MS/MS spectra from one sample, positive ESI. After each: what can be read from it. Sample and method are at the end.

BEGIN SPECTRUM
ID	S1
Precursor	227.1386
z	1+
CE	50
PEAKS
ion 58.065: 37.5 = C3H8N+
ion 68.049: 38.6 = C4H6N+
ion 70.065: 100.0 = C4H8N+
ion 82.065: 41.8 = C5H8N+
ion 86.096: 50.3 = C5H12N+
ion 153.139: 53.4 = C9H17N2+
ion 181.134: 55.6 = C10H17N2O+
ion 183.167: 24.1
END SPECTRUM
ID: Likely formula C11H18N2O3 ([M+H]+, ion C11H19N2O3+). Elutes at 0.2 min.
Candidates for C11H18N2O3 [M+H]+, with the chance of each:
  12% cyclo(L-Leu-L-4-Hyp), CC(C)CC1NC(=O)C2CC(O)CN2C1=O
  10% CC(C)CC1NC(=O)C2C(O)CCN2C1=O
  7% CCC(C)C1NC(=O)C2C(O)CCN2C1=O
  4% CCC(C)C1NC(=O)C2CCC(O)N2C1=O
  4% Staphyloamide A, CCC(C)C1NC(=O)C2(O)CCCN2C1=O
  63% not listed

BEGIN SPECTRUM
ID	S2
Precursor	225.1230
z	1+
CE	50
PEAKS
ion 84.044: 91.3 = C4H6NO+
ion 86.096: 100.0 = C5H12N+
ion 98.060: 61.3 = C5H8NO+
ion 111.055: 86.1 = C5H7N2O+
ion 169.110: 49.7
ion 225.123: 57.9 = C11H17N2O3+ (precursor)
END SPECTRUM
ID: Ion formula C11H17N2O3+; adduct and structure open. Elutes at 0.2 min.

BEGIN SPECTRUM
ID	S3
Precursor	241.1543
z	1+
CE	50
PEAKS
ion 70.065: 41.3 = C4H8N+
ion 72.081: 100.0 = C4H10N+
ion 82.065: 42.2 = C5H8N+
ion 86.096: 64.0 = C5H12N+
ion 141.057: 31.5 = C10H7N+•
ion 214.025: 31.6
ion 241.154: 49.4 = C12H21N2O3+ (precursor)
END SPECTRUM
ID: Ion formula C12H21N2O3+; adduct and structure open. Class: Carboxylic acids and derivatives. Elutes at 0.2 min.

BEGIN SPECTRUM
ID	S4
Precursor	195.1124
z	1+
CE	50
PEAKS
ion 70.065: 100.0 = C4H8N+
ion 98.060: 59.7 = C5H8NO+
ion 146.028: 19.5
ion 195.113: 67.1 = C10H15N2O2+ (precursor)
END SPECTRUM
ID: Ion formula C10H15N2O2+; adduct and structure open. Elutes at 0.2 min.

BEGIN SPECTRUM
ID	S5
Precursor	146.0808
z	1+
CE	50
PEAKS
ion 56.049: 59.5 = C3H6N+
ion 57.033: 80.5 = C3H5O+
ion 58.065: 60.3 = C3H8N+
ion 100.021: 69.1
ion 100.076: 63.3 = C5H10NO+
ion 146.081: 100.0 = C6H12NO3+ (precursor)
END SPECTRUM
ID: Ion formula C6H12NO3+; adduct and structure open. Elutes at 0.2 min.

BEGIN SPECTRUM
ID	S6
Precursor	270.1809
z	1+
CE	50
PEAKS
ion 84.081: 96.5 = C5H10N+
ion 86.097: 45.2 = C5H12N+
ion 112.076: 69.5 = C6H10NO+
ion 113.108: 41.2 = C6H13N2+
ion 141.102: 45.5 = C7H13N2O+
ion 148.142: 30.5
ion 192.126: 32.2 = C11H16N2O+•
ion 197.165: 33.0 = C11H21N2O+
ion 211.145: 52.7 = C11H19N2O2+
ion 225.159: 100.0 = C12H21N2O2+
END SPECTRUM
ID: Ion formula C13H24N3O3+; adduct and structure open. Elutes at 0.2 min.

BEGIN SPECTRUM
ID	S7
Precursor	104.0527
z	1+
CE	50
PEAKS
ion 56.049: 100.0 = C3H6N+
ion 57.034: 4.4
ion 58.065: 9.0 = C3H8N+
ion 61.010: 62.8 = C2H5S+
ion 87.044: 7.0
END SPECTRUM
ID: Ion formula C4H10NS+; adduct and structure open. Possibly formed in the source. Elutes at 0.3 min.

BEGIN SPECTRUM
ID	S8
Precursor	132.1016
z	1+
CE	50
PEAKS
ion 41.039: 4.2 = C3H5+
ion 44.049: 11.0 = C2H6N+
ion 56.049: 6.7
ion 57.033: 22.1
ion 58.029: 7.1
ion 68.049: 5.1
ion 69.070: 4.5 = C5H9+
ion 86.060: 4.8
ion 86.096: 100.0 = C5H12N+
ion 132.102: 3.9 = C6H14NO2+ (precursor)
END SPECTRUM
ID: C6H13NO2, [M+H]+: Leucine or an isomer (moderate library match). CC(C)CC(N)C(=O)O. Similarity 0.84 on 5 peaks. Elutes at 0.3 min.

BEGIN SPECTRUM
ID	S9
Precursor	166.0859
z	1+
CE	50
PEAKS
ion 103.054: 15.4 = C8H7+
ion 120.081: 100.0 = C8H10N+
END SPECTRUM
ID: Neutral formula C9H11NO2 ([M+H]+); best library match Phenylalanine, SMILES NC(Cc1ccccc1)C(=O)O. Elutes at 0.3 min.

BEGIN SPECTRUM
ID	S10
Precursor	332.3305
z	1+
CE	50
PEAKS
ion 58.065: 38.3 = C3H8N+
ion 91.054: 100.0 = C7H7+
ion 240.268: 23.4 = C16H34N+
ion 332.331: 37.6 = C23H42N+ (precursor)
END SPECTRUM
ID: Ion formula C23H42N+; adduct and structure open. Elutes at 0.3 min.

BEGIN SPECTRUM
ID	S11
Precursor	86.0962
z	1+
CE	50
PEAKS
ion 41.039: 14.2 = C3H5+
ion 42.034: 2.4 = C2H4N+
ion 43.054: 15.8 = C3H7+
ion 44.049: 43.7 = C2H6N+
ion 57.057: 2.7
ion 58.065: 2.1 = C3H8N+
ion 69.033: 3.0
ion 69.070: 17.8 = C5H9+
ion 86.096: 100.0 = C5H12N+ (precursor)
END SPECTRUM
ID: Ion formula C5H12N+; adduct and structure open. Possibly formed in the source. Elutes at 0.3 min.

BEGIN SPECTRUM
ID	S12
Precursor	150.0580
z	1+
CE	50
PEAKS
ion 56.049: 100.0 = C3H6N+
ion 61.011: 62.3 = C2H5S+
ion 74.060: 4.8 = C3H8NO+
ion 87.026: 12.3 = C4H7S+
ion 102.055: 12.4 = C4H8NO2+
ion 104.053: 30.4 = C4H10NS+
ion 133.032: 24.7 = C5H9O2S+
ion 150.057: 7.1 = C5H12NO2S+ (precursor)
END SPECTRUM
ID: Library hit: Methionine; C5H11NO2S; [M+H]+; CSCCC(N)C(=O)O. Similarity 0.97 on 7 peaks. Elutes at 0.3 min.

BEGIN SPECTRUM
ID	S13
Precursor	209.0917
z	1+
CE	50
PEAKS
ion 70.065: 100.0 = C4H8N+
ion 84.044: 68.4 = C4H6NO+
ion 181.097: 22.0 = C9H13N2O2+
END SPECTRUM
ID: Ion formula C10H13N2O3+; adduct and structure open. Elutes at 0.3 min.
Candidates, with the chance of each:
  21% 1,7-diazatricyclo[7.3.0.03,7]dodecane-2,6,8-trione, O=C1C2CCC(=O)N2C(=O)C2CCCN12 as [M+H]+
  10% Cyclo(Pro-Glu), O=C(O)CCC1NC(=O)C2CCCN2C1=O as [M+H-H2O]+
  6% PyroGlu-Pro, O=C1CCC(C(=O)N2CCCC2C(=O)O)N1 as [M+H-H2O]+
  63% not listed

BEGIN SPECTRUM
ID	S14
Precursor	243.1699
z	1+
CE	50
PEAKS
ion 53.077: 13.3
ion 70.065: 47.6 = C4H8N+
ion 84.044: 36.4 = C4H6NO+
ion 84.080: 72.0 = C5H10N+
ion 86.096: 37.6 = C5H12N+
ion 95.023: 14.6
ion 98.060: 74.8 = C5H8NO+
ion 98.096: 100.0 = C6H12N+
ion 126.055: 14.0 = C6H8NO2+
END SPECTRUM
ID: Ion formula C12H23N2O3+; adduct and structure open. Elutes at 0.3 min.

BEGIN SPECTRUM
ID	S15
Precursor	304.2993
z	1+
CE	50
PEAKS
ion 58.065: 39.2 = C3H8N+
ion 91.054: 100.0 = C7H7+
ion 212.237: 22.8 = C14H30N+
ion 304.300: 28.5 = C21H38N+ (precursor)
END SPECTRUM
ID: Benzododecinium, CCCCCCCCCCCC[N+](C)(C)Cc1ccccc1 or a close isomer (C21H38N, [M]+). Elutes at 0.3 min.
Candidates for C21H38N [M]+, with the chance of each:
  97% Benzododecinium, CCCCCCCCCCCC[N+](C)(C)Cc1ccccc1
  3% not listed

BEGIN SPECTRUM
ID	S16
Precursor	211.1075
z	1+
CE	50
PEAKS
ion 70.065: 84.1 = C4H8N+
ion 72.081: 9.3 = C4H10N+
ion 86.096: 14.2 = C5H12N+
ion 98.060: 100.0 = C5H8NO+
ion 111.055: 9.8 = C5H7N2O+
ion 126.055: 8.3 = C6H8NO2+
ion 183.149: 8.6
END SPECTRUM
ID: Ion formula C10H15N2O3+; adduct and structure open. Elutes at 0.3 min.
Candidates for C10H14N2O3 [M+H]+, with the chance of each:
  10% Cyclic-Pro-hyp, O=C1C2CC(O)CN2C(=O)C2CCCN12
  90% not listed

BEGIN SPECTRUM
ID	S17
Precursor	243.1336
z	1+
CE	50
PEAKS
ion 59.889: 13.7
ion 70.065: 45.9 = C4H8N+
ion 84.044: 15.8 = C4H6NO+
ion 84.081: 62.2 = C5H10N+
ion 86.096: 39.1 = C5H12N+
ion 98.060: 100.0 = C5H8NO+
ion 98.096: 97.2 = C6H12N+
ion 126.055: 20.9 = C6H8NO2+
ion 226.165: 20.9
END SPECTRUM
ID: Ion formula C11H19N2O4+; adduct and structure open. Elutes at 0.3 min.

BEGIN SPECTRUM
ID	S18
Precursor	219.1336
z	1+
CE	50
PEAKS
ion 60.044: 76.5 = C2H6NO+
ion 72.081: 53.9 = C4H10N+
ion 74.060: 100.0 = C3H8NO+
ion 86.096: 54.0 = C5H12N+
ion 215.858: 23.8
END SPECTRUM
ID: Ion formula C9H19N2O4+; adduct and structure open. Class: Carboxylic acids and derivatives. Elutes at 0.3 min.

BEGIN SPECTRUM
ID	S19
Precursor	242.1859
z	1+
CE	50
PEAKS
ion 69.070: 25.6 = C5H9+
ion 84.081: 100.0 = C5H10N+
ion 84.086: 18.0
ion 85.039: 34.4 = C3H5N2O+
ion 86.096: 74.7 = C5H12N+
ion 113.107: 27.8 = C6H13N2+
ion 141.102: 54.2 = C7H13N2O+
ion 197.165: 21.9 = C11H21N2O+
ion 225.160: 88.6 = C12H21N2O2+
ion 242.187: 20.9 = C12H24N3O2+ (precursor)
END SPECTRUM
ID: Likely formula C12H23N3O2 ([M+H]+, ion C12H24N3O2+). Elutes at 0.3 min.
Candidates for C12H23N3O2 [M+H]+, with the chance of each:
  34% 3-(4-aminobutyl)-6-(2-methylpropyl)piperazine-2,5-dione, CC(C)CC1NC(=O)C(CCCCN)NC1=O
  12% 3-(4-aminobutyl)-6-[(2S)-butan-2-yl]piperazine-2,5-dione, CCC(C)C1NC(=O)C(CCCCN)NC1=O (in silico)
  54% not listed

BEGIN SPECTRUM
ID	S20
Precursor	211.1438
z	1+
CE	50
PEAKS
ion 56.049: 7.5 = C3H6N+
ion 70.065: 85.1 = C4H8N+
ion 72.081: 10.7 = C4H10N+
ion 82.993: 7.2
ion 86.096: 13.8 = C5H12N+
ion 98.060: 100.0 = C5H8NO+
ion 111.055: 9.4 = C5H7N2O+
ion 119.914: 6.3
ion 142.075: 8.0
ion 211.144: 18.0 = C11H19N2O2+ (precursor)
END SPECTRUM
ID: Ion formula C11H19N2O2+; adduct and structure open. Elutes at 0.3 min.

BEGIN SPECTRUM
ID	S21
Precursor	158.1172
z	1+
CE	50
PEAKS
ion 44.049: 20.9 = C2H6N+
ion 45.915: 17.8
ion 47.914: 17.9
ion 56.049: 78.0 = C3H6N+
ion 69.070: 19.3 = C5H9+
ion 86.096: 32.6 = C5H12N+
ion 112.112: 100.0 = C7H14N+
ion 114.906: 16.8
ion 158.118: 49.3 = C8H16NO2+ (precursor)
END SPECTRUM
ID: Likely formula C8H15NO2 ([M+H]+, ion C8H16NO2+). Class: Carboxylic acids and derivatives. Elutes at 0.3 min.
Candidates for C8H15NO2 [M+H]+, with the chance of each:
  15% 2-(ethenylamino)-4-methylpentanoic acid, C=CNC(CC(C)C)C(=O)O
  9% 2-methyl-4-(2-methylpropyl)-1,3-oxazolidin-5-one, CC(C)CC1NC(C)OC1=O
  6% 2-(pentylideneamino)propanoic acid, CCCCC=NC(C)C(=O)O
  5% C=CNC(C(=O)O)C(C)CC (in silico)
  65% not listed

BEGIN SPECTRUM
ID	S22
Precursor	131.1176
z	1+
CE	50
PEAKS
ion 46.029: 31.6 = CH4NO+
ion 58.029: 16.6 = C2H4NO+
ion 69.070: 68.5 = C5H9+
ion 72.081: 20.7 = C4H10N+
ion 85.048: 20.1
ion 85.084: 28.8
ion 86.096: 100.0 = C5H12N+
ion 103.054: 32.0
ion 114.091: 46.0 = C6H12NO+
ion 131.118: 24.2 = C6H15N2O+ (precursor)
END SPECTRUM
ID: Likely formula C6H14N2O ([M+H]+, ion C6H15N2O+). Class: Carboxylic acids and derivatives. Elutes at 0.3 min.
Candidates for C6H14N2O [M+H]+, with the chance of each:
  45% N-(5-aminopentyl)formamide, NCCCCCNC=O
  55% not listed

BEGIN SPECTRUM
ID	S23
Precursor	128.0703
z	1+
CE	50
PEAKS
ion 55.054: 26.8 = C4H7+
ion 70.065: 23.5 = C4H8N+
ion 82.065: 100.0 = C5H8N+
ion 86.060: 11.9 = C4H8NO+
ion 100.076: 37.1 = C5H10NO+
ion 128.071: 37.6 = C6H10NO2+ (precursor)
END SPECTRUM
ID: Likely formula C6H9NO2 ([M+H]+, ion C6H10NO2+). Elutes at 0.3 min.

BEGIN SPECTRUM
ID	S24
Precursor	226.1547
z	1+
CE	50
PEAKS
ion 54.032: 11.8
ion 70.065: 59.9 = C4H8N+
ion 84.081: 29.2 = C5H10N+
ion 115.086: 17.5 = C5H11N2O+
ion 125.071: 52.7 = C6H9N2O+
ion 154.074: 15.5 = C7H10N2O2+•
ion 209.128: 100.0 = C11H17N2O2+
ion 226.155: 28.2 = C11H20N3O2+ (precursor)
END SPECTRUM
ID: Likely formula C11H19N3O2 ([M+H]+, ion C11H20N3O2+). Elutes at 0.3 min.
Candidates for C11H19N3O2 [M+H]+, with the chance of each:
  30% NCCCCC1NC(=O)C2CCCN2C1=O
  70% not listed

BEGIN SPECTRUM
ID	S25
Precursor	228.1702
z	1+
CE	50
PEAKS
ion 70.065: 50.9 = C4H8N+
ion 72.081: 55.9 = C4H10N+
ion 84.081: 64.4 = C5H10N+
ion 99.092: 34.8 = C5H11N2+
ion 127.087: 63.8 = C6H11N2O+
ion 183.150: 37.0 = C10H19N2O+
ion 211.145: 100.0 = C11H19N2O2+
END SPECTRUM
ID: Ion formula C11H22N3O2+; adduct and structure open. Elutes at 0.3 min.

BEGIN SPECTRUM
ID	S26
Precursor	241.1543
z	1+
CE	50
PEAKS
ion 70.065: 50.8 = C4H8N+
ion 72.081: 100.0 = C4H10N+
ion 82.065: 65.9 = C5H8N+
ion 86.096: 60.0 = C5H12N+
ion 197.917: 28.3
ion 241.152: 31.2 = C12H21N2O3+ (precursor)
END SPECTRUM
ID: Ion formula C12H21N2O3+; adduct and structure open. Elutes at 0.3 min.

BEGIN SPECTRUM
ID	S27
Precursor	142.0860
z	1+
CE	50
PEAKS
ion 70.065: 100.0 = C4H8N+
ion 89.879: 9.5
ion 96.081: 49.9 = C6H10N+
ion 114.091: 15.9 = C6H12NO+
ion 142.086: 71.1 = C7H12NO2+ (precursor)
END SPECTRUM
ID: Ion formula C7H12NO2+; adduct and structure open. Elutes at 0.3 min.
Candidates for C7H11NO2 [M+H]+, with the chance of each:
  14% CC1OC(=O)C2CCCN12
  86% not listed

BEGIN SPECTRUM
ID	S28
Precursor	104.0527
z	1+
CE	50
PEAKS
ion 56.049: 100.0 = C3H6N+
ion 58.065: 10.8 = C3H8N+
ion 58.976: 5.6
ion 61.011: 78.1 = C2H5S+
ion 87.044: 8.1
END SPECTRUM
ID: Ion formula C4H10NS+; adduct and structure open. Possibly formed in the source. Elutes at 0.3 min.

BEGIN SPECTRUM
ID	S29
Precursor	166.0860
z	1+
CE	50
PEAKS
ion 103.054: 15.2 = C8H7+
ion 120.081: 100.0 = C8H10N+
END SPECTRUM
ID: Putatively Phenylalanine (C9H11NO2, [M+H]+): NC(Cc1ccccc1)C(=O)O. Elutes at 0.3 min.

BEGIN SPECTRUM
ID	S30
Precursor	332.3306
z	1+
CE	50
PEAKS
ion 58.065: 38.9 = C3H8N+
ion 91.054: 100.0 = C7H7+
ion 240.268: 26.4 = C16H34N+
ion 332.331: 41.8 = C23H42N+ (precursor)
END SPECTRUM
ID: Benzyl-dimethyl-tetradecylammonium, CCCCCCCCCCCCCC[N+](C)(C)Cc1ccccc1 or a close isomer (C23H42N, [M]+). Elutes at 0.3 min.
Candidates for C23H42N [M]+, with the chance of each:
  97% Benzyl-dimethyl-tetradecylammonium, CCCCCCCCCCCCCC[N+](C)(C)Cc1ccccc1
  3% not listed

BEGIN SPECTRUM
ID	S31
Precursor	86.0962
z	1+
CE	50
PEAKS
ion 41.038: 13.1 = C3H5+
ion 42.034: 2.2 = C2H4N+
ion 43.054: 13.9 = C3H7+
ion 44.049: 44.8 = C2H6N+
ion 57.057: 2.1
ion 69.033: 2.0
ion 69.070: 15.9 = C5H9+
ion 86.096: 100.0 = C5H12N+ (precursor)
END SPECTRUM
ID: Ion formula C5H12N+; adduct and structure open. Possibly formed in the source. Elutes at 0.3 min.

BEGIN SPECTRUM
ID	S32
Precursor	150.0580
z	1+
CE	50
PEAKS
ion 56.049: 100.0 = C3H6N+
ion 61.011: 61.7 = C2H5S+
ion 71.930: 4.1
ion 74.024: 5.1 = C2H4NO2+
ion 87.026: 11.0 = C4H7S+
ion 102.055: 11.1 = C4H8NO2+
ion 104.052: 34.8 = C4H10NS+
ion 133.031: 23.7 = C5H9O2S+
END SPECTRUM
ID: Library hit: Methionine; C5H11NO2S; [M+H]+; CSCCC(N)C(=O)O. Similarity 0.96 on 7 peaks. Elutes at 0.3 min.

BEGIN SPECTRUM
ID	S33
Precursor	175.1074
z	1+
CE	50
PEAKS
ion 58.086: 49.1
ion 72.081: 74.2 = C4H10N+
ion 84.081: 100.0 = C5H10N+
ion 112.076: 75.4 = C6H10NO+
END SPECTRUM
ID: Likely formula C7H14N2O3 ([M+H]+, ion C7H15N2O3+). Class: Carboxylic acids and derivatives. Elutes at 0.3 min.
Candidates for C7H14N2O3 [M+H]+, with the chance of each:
  42% N-epsilon-Formyl-L-lysine, NC(CCCCNC=O)C(=O)O
  58% not listed

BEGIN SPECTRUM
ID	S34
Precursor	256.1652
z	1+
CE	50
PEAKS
ion 72.081: 77.4 = C4H10N+
ion 84.081: 62.2 = C5H10N+
ion 112.075: 94.2 = C6H10NO+
ion 127.087: 45.8 = C6H11N2O+
ion 141.103: 32.3
ion 211.144: 100.0 = C11H19N2O2+
END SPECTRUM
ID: Ion formula C12H22N3O3+; adduct and structure open. Elutes at 0.3 min.

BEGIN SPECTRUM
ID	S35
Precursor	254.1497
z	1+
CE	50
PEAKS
ion 70.065: 100.0 = C4H8N+
ion 112.076: 40.7 = C6H10NO+
ion 125.070: 72.9 = C6H9N2O+
ion 152.144: 38.0 = C10H18N+
ion 170.065: 36.5
ion 182.907: 35.4
ion 195.113: 72.6 = C10H15N2O2+
ion 209.128: 99.0 = C11H17N2O2+
END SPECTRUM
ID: Ion formula C12H20N3O3+; adduct and structure open. Elutes at 0.3 min.

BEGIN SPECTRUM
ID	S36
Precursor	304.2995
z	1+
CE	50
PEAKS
ion 58.065: 38.8 = C3H8N+
ion 91.054: 100.0 = C7H7+
ion 212.237: 19.8 = C14H30N+
ion 304.299: 31.3 = C21H38N+ (precursor)
END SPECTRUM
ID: Ion formula C21H38N+; adduct and structure open. Elutes at 0.4 min.

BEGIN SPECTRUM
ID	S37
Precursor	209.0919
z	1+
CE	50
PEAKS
ion 70.065: 100.0 = C4H8N+
ion 84.044: 50.6 = C4H6NO+
ion 177.879: 13.9
ion 181.098: 21.6 = C9H13N2O2+
END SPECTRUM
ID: Ion formula C10H13N2O3+; adduct and structure open. Elutes at 0.4 min.
Candidates, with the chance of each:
  21% 1,7-diazatricyclo[7.3.0.03,7]dodecane-2,6,8-trione, O=C1C2CCC(=O)N2C(=O)C2CCCN12 as [M+H]+
  10% Cyclo(Pro-Glu), O=C(O)CCC1NC(=O)C2CCCN2C1=O as [M+H-H2O]+
  6% PyroGlu-Pro, O=C1CCC(C(=O)N2CCCC2C(=O)O)N1 as [M+H-H2O]+
  63% not listed

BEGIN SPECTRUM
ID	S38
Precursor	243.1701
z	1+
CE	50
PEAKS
ion 70.065: 32.5 = C4H8N+
ion 84.044: 43.3 = C4H6NO+
ion 84.080: 76.4 = C5H10N+
ion 86.096: 54.7 = C5H12N+
ion 98.053: 14.9
ion 98.060: 97.2 = C5H8NO+
ion 98.096: 100.0 = C6H12N+
ion 126.055: 23.4 = C6H8NO2+
ion 190.211: 15.0
ion 226.162: 14.7
END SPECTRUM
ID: Ion formula C12H23N2O3+; adduct and structure open. Elutes at 0.4 min.

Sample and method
Source: Escherichia coli
MS platform: Thermo Orbitrap Exploris 240
Sample metadata: time: 0 h; strain: clinical isolate; dose: 4x MIC; material: culture supernatant
Data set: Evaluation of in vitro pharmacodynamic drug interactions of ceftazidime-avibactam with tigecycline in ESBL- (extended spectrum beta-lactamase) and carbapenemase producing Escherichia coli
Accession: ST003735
